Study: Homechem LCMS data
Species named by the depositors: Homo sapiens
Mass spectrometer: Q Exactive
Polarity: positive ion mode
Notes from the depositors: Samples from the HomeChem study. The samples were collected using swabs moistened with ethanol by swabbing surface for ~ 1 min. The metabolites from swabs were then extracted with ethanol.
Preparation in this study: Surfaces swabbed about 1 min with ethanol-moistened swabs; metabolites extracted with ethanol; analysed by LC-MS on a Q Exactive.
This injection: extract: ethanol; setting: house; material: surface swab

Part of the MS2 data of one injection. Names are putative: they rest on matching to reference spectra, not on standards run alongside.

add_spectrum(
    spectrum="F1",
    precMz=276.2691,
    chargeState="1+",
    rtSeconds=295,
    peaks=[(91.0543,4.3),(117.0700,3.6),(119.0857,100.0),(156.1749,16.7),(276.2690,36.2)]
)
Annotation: Ion formula C19H34N+; adduct and structure open.

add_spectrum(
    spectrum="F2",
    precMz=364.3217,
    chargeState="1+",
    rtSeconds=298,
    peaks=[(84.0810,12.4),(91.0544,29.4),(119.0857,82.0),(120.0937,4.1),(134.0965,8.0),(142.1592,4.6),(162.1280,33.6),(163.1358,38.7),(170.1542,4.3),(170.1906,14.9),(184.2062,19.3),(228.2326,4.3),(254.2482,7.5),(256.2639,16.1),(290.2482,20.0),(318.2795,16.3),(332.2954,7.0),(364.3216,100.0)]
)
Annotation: Ion formula C23H42NO2+; adduct and structure open.

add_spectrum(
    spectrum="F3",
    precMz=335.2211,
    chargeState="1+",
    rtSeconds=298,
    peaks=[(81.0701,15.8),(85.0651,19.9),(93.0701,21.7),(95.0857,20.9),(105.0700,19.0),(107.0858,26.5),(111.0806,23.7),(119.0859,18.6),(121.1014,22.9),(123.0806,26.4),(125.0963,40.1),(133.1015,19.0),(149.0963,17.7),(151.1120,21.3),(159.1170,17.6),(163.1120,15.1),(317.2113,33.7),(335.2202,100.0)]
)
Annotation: Ion formula C20H31O4+; adduct and structure open.

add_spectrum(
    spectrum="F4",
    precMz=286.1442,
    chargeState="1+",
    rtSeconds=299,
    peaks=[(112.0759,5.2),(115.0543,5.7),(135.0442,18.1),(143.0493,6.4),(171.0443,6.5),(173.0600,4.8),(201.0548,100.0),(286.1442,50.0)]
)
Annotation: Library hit: Piperine; C17H19NO3; [M+H]+; O1COc2cc(C=CC=CC(=O)N3CCCCC3)ccc21.

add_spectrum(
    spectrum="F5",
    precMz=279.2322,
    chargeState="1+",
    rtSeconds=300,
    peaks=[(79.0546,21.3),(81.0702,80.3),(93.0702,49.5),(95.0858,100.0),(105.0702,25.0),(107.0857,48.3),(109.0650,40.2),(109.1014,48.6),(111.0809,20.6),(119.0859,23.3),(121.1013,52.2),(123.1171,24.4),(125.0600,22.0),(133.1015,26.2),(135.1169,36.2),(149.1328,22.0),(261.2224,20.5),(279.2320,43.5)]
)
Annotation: Ion formula C18H31O2+; adduct and structure open.

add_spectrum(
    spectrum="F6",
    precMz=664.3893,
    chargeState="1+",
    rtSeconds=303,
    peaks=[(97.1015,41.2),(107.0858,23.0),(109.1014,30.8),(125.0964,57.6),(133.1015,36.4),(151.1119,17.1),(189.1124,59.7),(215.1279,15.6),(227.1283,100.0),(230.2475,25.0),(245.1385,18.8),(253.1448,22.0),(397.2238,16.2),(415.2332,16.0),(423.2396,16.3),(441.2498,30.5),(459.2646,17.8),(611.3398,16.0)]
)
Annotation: Ion formula C32H58NO13+; adduct and structure open.

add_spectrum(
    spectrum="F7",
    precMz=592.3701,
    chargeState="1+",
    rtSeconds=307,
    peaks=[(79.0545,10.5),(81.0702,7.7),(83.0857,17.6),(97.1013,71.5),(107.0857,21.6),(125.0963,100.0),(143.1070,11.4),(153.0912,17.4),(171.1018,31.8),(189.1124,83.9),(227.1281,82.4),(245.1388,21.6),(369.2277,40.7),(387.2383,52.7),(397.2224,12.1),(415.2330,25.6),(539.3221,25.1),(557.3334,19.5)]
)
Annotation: Likely formula C29H50O11 ([M+NH4]+, ion C29H54NO11+).

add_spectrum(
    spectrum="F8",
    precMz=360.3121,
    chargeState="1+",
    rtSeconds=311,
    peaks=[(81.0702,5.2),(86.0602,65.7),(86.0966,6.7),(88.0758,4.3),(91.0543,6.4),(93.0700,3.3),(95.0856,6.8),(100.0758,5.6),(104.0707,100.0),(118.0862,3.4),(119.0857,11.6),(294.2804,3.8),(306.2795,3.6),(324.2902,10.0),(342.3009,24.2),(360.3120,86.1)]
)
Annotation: Likely formula C20H41NO4 ([M+H]+, ion C20H42NO4+).
